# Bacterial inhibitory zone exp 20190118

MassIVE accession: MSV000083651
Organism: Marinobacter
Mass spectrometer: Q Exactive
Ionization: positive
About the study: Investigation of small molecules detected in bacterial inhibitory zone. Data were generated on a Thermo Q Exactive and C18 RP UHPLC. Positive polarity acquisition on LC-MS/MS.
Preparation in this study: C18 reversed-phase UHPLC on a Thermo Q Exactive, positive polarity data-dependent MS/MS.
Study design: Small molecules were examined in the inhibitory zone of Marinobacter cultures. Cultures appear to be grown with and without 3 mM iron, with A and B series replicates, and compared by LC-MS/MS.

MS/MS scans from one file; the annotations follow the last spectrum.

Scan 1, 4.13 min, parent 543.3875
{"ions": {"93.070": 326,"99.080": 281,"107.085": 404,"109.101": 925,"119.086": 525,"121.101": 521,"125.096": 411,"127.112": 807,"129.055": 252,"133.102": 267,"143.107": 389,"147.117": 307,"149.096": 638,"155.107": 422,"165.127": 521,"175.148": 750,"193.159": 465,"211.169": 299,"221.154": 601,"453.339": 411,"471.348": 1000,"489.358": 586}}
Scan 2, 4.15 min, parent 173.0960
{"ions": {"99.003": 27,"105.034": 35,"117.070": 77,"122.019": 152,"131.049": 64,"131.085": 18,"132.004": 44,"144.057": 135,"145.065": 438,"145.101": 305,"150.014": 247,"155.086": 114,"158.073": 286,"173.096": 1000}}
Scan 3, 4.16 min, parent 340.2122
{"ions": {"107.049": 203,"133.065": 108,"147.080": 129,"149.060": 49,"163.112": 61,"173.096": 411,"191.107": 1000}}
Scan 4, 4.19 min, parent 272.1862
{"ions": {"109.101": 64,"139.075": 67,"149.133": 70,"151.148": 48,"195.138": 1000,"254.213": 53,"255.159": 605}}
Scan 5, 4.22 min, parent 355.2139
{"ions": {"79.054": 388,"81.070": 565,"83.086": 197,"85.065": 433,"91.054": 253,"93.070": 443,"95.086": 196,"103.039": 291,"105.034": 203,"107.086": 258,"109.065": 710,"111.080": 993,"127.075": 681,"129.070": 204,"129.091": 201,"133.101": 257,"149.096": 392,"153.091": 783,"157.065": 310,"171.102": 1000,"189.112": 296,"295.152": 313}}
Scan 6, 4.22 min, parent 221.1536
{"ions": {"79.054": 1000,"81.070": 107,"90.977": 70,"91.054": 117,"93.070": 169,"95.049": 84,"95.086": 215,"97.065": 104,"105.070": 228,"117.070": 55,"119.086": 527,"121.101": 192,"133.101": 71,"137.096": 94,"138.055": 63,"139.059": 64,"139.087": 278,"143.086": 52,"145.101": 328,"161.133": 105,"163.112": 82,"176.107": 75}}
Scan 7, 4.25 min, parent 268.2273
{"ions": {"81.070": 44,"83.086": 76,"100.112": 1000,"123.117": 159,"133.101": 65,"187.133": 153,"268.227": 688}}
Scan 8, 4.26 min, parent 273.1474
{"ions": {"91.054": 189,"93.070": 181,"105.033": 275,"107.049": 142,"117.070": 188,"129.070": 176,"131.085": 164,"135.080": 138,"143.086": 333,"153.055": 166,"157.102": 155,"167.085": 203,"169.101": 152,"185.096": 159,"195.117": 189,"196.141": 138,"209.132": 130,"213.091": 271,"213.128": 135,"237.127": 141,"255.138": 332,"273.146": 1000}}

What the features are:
1 (543.3875): Ion C30H55O8+, likely [M+H]+ of C30H54O8; structure open. Class: Prenol lipids.
Fragment ions: m/z 489.358 C30H49O5+ loss of 3 H2O; m/z 471.348 C30H47O4+ loss of H8O4; m/z 221.154 C14H21O2+; m/z 211.169 C13H23O2+; m/z 193.159 C13H21O+; m/z 175.148 C13H19+; m/z 165.127 C11H17O+; m/z 155.107 C9H15O2+; m/z 149.096 C10H13O+; m/z 147.117 C11H15+; m/z 143.107 C8H15O2+; m/z 133.102 C10H13+; m/z 129.055 C6H9O3+; m/z 127.112 C8H15O+; m/z 125.096 C8H13O+; m/z 121.101 C9H13+; m/z 119.086 C9H11+; m/z 109.101 C8H13+; m/z 107.085 C8H11+; m/z 99.080 C6H11O+; m/z 93.070 C7H9+
2 (173.0960): Composition C12H13O+; not identified further.
Fragment ions: m/z 173.096 precursor; m/z 155.086 C12H11+ loss of H2O; m/z 145.101 C11H13+ loss of CO; m/z 145.065 C10H9O+ loss of C2H4; m/z 131.085 C10H11+ loss of C2H2O; m/z 131.049 C9H7O+ loss of C3H6; m/z 117.070 C9H9+ loss of C3H4O; m/z 105.034 C7H5O+ loss of C5H8
3 (340.2122): Composition C18H30NO5+; not identified further.
Fragment ions: m/z 191.107 C12H15O2+; m/z 173.096 C12H13O+; m/z 163.112 C11H15O+; m/z 149.060 C9H9O2+; m/z 147.080 C10H11O+; m/z 133.065 C9H9O+; m/z 107.049 C7H7O+
4 (272.1862): Ion C14H26NO4+, likely [M+NH4]+ of C14H22O4; structure open.
Fragment ions: m/z 255.159 C14H23O4+ loss of NH3; m/z 195.138 C12H19O2+ loss of C2H7NO2; m/z 151.148 C11H19+; m/z 149.133 C11H17+; m/z 139.075 C8H11O2+; m/z 109.101 C8H13+
Candidates for C14H22O4 [M+NH4]+, with the chance of each: CCC1(C(C)C)OC(=O)C(=C(C)OC(C)=O)C1C, p=17%; CC(C)(C)CC(C)(C)C1=CC(=O)OC1CC(=O)O, p=6%; CCC1(CC)OC(=O)C(=C(C)OC(C)=O)C1(C)C, p=5%; not listed, p=72%
5 (355.2139): Ion C19H31O6+, likely [M+H]+ of C19H30O6; structure open.
Fragment ions: m/z 295.152 C16H23O5+ loss of C3H8O; m/z 189.112 C9H17O4+; m/z 171.102 C9H15O3+; m/z 157.065 C11H9O+; m/z 153.091 C9H13O2+; m/z 149.096 C10H13O+; m/z 133.101 C10H13+; m/z 129.091 C7H13O2+; m/z 129.070 C10H9+; m/z 127.075 C7H11O2+; m/z 111.080 C7H11O+; m/z 109.065 C7H9O+; m/z 107.086 C8H11+; m/z 105.034 C7H5O+; m/z 103.039 C4H7O3+; m/z 95.086 C7H11+; m/z 93.070 C7H9+; m/z 91.054 C7H7+; m/z 85.065 C5H9O+; m/z 83.086 C6H11+; m/z 81.070 C6H9+; m/z 79.054 C6H7+
6 (221.1536): Ion C14H21O2+, likely [M+H]+ of C14H20O2; structure open.
Fragment ions: m/z 163.112 C11H15O+ loss of C3H6O; m/z 161.133 C12H17+ loss of C2H4O2; m/z 145.101 C11H13+ loss of C3H8O2; m/z 143.086 C11H11+ loss of C3H10O2; m/z 137.096 C9H13O+ loss of C5H8O; m/z 133.101 C10H13+ loss of C4H8O2; m/z 121.101 C9H13+; m/z 119.086 C9H11+; m/z 117.070 C9H9+; m/z 105.070 C8H9+; m/z 97.065 C6H9O+; m/z 95.086 C7H11+; m/z 95.049 C6H7O+; m/z 93.070 C7H9+; m/z 91.054 C7H7+; m/z 81.070 C6H9+; m/z 79.054 C6H7+
7 (268.2273): Composition C16H30NO2+; not identified further.
Fragment ions: m/z 268.227 precursor; m/z 133.101 C10H13+; m/z 123.117 C9H15+; m/z 100.112 C6H14N+; m/z 83.086 C6H11+; m/z 81.070 C6H9+
8 (273.1474): Best ion formula, uncertain: C17H21O3+.
Fragment ions: m/z 273.146 precursor; m/z 255.138 C17H19O2+ loss of H2O; m/z 237.127 C17H17O+ loss of 2 H2O; m/z 213.128 C15H17O+ loss of C2H4O2; m/z 213.091 C14H13O2+ loss of C3H8O; m/z 209.132 C16H17+ loss of CH2O2 + H2O; m/z 195.117 C15H15+ loss of C2H6O3; m/z 185.096 C13H13O+ loss of C4H8O2; m/z 169.101 C13H13+; m/z 167.085 C13H11+; m/z 157.102 C12H13+; m/z 153.055 C8H9O3+; m/z 143.086 C11H11+; m/z 135.080 C9H11O+; m/z 131.085 C10H11+; m/z 129.070 C10H9+; m/z 117.070 C9H9+; m/z 107.049 C7H7O+; m/z 105.033 C7H5O+; m/z 93.070 C7H9+; m/z 91.054 C7H7+
